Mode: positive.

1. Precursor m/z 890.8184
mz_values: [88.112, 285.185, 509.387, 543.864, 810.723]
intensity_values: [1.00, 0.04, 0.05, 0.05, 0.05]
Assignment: Ion formula C56H108NO6+; adduct and structure open.

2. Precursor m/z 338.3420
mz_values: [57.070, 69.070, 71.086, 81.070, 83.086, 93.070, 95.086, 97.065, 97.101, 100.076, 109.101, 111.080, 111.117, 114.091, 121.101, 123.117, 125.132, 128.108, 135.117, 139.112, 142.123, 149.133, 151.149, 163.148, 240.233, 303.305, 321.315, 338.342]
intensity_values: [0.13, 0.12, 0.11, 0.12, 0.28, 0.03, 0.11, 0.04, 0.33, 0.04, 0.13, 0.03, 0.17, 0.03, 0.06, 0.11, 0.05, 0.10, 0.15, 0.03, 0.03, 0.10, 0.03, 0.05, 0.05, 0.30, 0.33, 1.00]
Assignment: Ion C22H44NO+, likely [M+H]+ of C22H43NO; structure open. Likely class: Fatty Acyls.
Peak assignments: 338.342 precursor | 321.315 C22H41O+ loss of NH3 | 303.305 C22H39+ loss of H2O + NH3 | 240.233 C15H30NO+ loss of C7H14 | 163.148 C12H19+ | 151.149 C11H19+ | 149.133 C11H17+ | 142.123 C8H16NO+ | 139.112 C9H15O+ | 135.117 C10H15+ | 128.108 C7H14NO+ | 125.132 C9H17+ | 123.117 C9H15+ | 121.101 C9H13+ | 114.091 C6H12NO+ | 111.117 C8H15+ | 111.080 C7H11O+ | 109.101 C8H13+ | 100.076 C5H10NO+ | 97.101 C7H13+ | 97.065 C6H9O+ | 95.086 C7H11+ | 93.070 C7H9+ | 83.086 C6H11+ | 81.070 C6H9+ | 71.086 C5H11+ | 69.070 C5H9+ | 57.070 C4H9+

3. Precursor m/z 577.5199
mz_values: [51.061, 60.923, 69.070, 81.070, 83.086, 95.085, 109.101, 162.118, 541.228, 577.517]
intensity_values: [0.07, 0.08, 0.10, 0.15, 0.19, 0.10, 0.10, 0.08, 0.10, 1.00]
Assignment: Ion formula C37H69O4+; adduct and structure open. Likely class: Glycerolipids.
Peak assignments: 577.517 precursor | 109.101 C8H13+ | 95.085 C7H11+ | 83.086 C6H11+ | 81.070 C6H9+ | 69.070 C5H9+

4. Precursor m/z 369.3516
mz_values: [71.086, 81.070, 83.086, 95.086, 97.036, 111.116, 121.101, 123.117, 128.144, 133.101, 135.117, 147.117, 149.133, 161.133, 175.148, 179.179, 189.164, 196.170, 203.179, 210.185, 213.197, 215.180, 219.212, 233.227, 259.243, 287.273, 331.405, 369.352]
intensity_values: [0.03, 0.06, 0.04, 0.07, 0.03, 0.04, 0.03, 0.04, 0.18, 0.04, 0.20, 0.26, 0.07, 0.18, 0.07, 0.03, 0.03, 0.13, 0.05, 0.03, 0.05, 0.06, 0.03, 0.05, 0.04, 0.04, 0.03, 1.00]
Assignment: Ion formula C27H45+; adduct and structure open. Likely class: Steroids and steroid derivatives.
Peak assignments: 369.352 precursor | 287.273 C21H35+ loss of C6H10 | 259.243 C19H31+ | 233.227 C17H29+ | 215.180 C16H23+ | 203.179 C15H23+ | 189.164 C14H21+ | 179.179 C13H23+ | 175.148 C13H19+ | 161.133 C12H17+ | 149.133 C11H17+ | 147.117 C11H15+ | 135.117 C10H15+ | 133.101 C10H13+ | 123.117 C9H15+ | 121.101 C9H13+ | 111.116 C8H15+ | 95.086 C7H11+ | 83.086 C6H11+ | 81.070 C6H9+ | 71.086 C5H11+

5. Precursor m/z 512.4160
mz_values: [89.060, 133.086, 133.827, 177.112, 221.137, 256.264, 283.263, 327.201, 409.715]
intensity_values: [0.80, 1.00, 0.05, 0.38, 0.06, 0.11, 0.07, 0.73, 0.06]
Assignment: Ion C26H58NO8+, likely [M+NH4]+ of C26H54O8; structure open. Likely class: Organooxygen compounds.
Peak assignments: 327.201 C14H31O8+ | 256.264 C16H34NO+ | 177.112 C8H17O4+ | 133.086 C6H13O3+ | 89.060 C4H9O2+
Ranked candidates for C26H54O8 [M+NH4]+: Dodecylheptaglycol, CCCCCCCCCCCCOCCOCCOCCOCCOCCOCCOCCO, p=0.30 | CCCCCCCCCCC(C)OCCOCCOCCOCCOCCOCCOCCO (in silico), p=0.05 | other, p=0.65

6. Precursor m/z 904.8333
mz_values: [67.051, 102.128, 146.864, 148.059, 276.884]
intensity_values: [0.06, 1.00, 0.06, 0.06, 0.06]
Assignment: Ion formula C57H110NO6+; adduct and structure open. Likely class: Glycerolipids.

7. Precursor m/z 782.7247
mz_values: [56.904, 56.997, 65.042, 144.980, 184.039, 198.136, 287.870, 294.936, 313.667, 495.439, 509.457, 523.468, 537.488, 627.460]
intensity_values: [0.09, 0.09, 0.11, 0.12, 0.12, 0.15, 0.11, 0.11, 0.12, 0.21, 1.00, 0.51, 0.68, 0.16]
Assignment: Level 3: TG 45:0 | C48H92O6 | [M+NH4]+.
Peak assignments: 537.488 C34H65O4+ | 509.457 C32H61O4+ | 56.997 C2HO2+

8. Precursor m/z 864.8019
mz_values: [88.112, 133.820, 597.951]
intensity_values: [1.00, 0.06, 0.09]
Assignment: Ion formula C54H106NO6+; adduct and structure open.

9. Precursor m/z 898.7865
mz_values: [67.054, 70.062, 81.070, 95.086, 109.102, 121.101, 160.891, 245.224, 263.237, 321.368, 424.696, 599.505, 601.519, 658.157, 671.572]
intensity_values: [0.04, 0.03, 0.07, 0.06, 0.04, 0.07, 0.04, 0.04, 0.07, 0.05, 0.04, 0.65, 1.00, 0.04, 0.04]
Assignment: triacylglycerol; TG 54:5; C57H100O6; [M+NH4]+.
Peak assignments: 601.519 C39H69O4+ | 599.505 C39H67O4+ | 263.237 C18H31O+ | 121.101 C9H13+ | 109.102 C8H13+ | 95.086 C7H11+ | 81.070 C6H9+

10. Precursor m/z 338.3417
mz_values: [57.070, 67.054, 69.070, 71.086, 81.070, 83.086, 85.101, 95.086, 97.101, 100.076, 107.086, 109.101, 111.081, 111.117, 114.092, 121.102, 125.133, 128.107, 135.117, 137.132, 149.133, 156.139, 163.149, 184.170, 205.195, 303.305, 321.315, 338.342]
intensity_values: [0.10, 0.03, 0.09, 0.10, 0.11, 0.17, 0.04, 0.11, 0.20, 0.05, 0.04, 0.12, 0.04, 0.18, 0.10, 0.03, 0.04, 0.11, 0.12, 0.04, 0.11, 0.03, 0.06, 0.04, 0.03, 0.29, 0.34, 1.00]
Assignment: Ion C22H44NO+, likely [M+H]+ of C22H43NO; structure open. Likely class: Fatty Acyls.
Peak assignments: 338.342 precursor | 321.315 C22H41O+ loss of NH3 | 303.305 C22H39+ loss of H2O + NH3 | 184.170 C11H22NO+ | 163.149 C12H19+ | 156.139 C9H18NO+ | 149.133 C11H17+ | 137.132 C10H17+ | 135.117 C10H15+ | 128.107 C7H14NO+ | 125.133 C9H17+ | 121.102 C9H13+ | 114.092 C6H12NO+ | 111.117 C8H15+ | 111.081 C7H11O+ | 109.101 C8H13+ | 107.086 C8H11+ | 100.076 C5H10NO+ | 97.101 C7H13+ | 95.086 C7H11+ | 85.101 C6H13+ | 83.086 C6H11+ | 81.070 C6H9+ | 71.086 C5H11+ | 69.070 C5H9+ | 67.054 C5H7+ | 57.070 C4H9+

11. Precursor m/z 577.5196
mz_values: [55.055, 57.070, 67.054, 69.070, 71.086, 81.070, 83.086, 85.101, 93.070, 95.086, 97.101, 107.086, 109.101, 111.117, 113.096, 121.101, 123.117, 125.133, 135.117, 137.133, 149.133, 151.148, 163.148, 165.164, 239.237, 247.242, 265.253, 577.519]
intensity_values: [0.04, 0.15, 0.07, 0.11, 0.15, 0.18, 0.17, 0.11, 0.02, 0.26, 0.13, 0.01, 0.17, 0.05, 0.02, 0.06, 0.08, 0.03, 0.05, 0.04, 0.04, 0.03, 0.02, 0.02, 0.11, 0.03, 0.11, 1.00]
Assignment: Ion formula C37H69O4+; adduct and structure open. Likely class: Glycerolipids.
Peak assignments: 577.519 precursor | 265.253 C18H33O+ | 247.242 C18H31+ | 239.237 C16H31O+ | 165.164 C12H21+ | 163.148 C12H19+ | 151.148 C11H19+ | 149.133 C11H17+ | 137.133 C10H17+ | 135.117 C10H15+ | 125.133 C9H17+ | 123.117 C9H15+ | 121.101 C9H13+ | 113.096 C7H13O+ | 111.117 C8H15+ | 109.101 C8H13+ | 107.086 C8H11+ | 97.101 C7H13+ | 95.086 C7H11+ | 93.070 C7H9+ | 85.101 C6H13+ | 83.086 C6H11+ | 81.070 C6H9+ | 71.086 C5H11+ | 69.070 C5H9+ | 67.054 C5H7+ | 57.070 C4H9+ | 55.055 C4H7+

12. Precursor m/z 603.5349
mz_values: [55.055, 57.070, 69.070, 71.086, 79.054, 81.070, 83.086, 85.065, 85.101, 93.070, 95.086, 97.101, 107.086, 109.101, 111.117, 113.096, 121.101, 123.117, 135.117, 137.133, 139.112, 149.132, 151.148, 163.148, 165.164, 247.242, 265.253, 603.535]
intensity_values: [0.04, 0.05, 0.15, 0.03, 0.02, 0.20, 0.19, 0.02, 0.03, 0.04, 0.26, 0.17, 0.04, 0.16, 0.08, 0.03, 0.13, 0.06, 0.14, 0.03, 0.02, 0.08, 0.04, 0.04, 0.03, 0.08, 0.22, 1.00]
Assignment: Ion formula C39H71O4+; adduct and structure open. Likely class: Glycerolipids.
Peak assignments: 603.535 precursor | 265.253 C18H33O+ | 247.242 C18H31+ | 165.164 C12H21+ | 163.148 C12H19+ | 151.148 C11H19+ | 149.132 C11H17+ | 139.112 C9H15O+ | 137.133 C10H17+ | 135.117 C10H15+ | 123.117 C9H15+ | 121.101 C9H13+ | 113.096 C7H13O+ | 111.117 C8H15+ | 109.101 C8H13+ | 107.086 C8H11+ | 97.101 C7H13+ | 95.086 C7H11+ | 93.070 C7H9+ | 85.101 C6H13+ | 85.065 C5H9O+ | 83.086 C6H11+ | 81.070 C6H9+ | 79.054 C6H7+ | 71.086 C5H11+ | 69.070 C5H9+ | 57.070 C4H9+ | 55.055 C4H7+

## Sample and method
Source: Homo sapiens
MS platform: Thermo Q Exactive Orbitrap
Preparation in this study: Single-phase butanol-methanol (1:1) extraction from cell plates with Splash Lipidomix internal standard; CSH C18 reversed-phase UPLC, Q Exactive Orbitrap, positive and negative ESI.
Strain: LNCaP AI
Method: positive polarity, reversed-phase C18
Extract: butanol-methanol (1:1)
Material: LNCaP AI cells
Run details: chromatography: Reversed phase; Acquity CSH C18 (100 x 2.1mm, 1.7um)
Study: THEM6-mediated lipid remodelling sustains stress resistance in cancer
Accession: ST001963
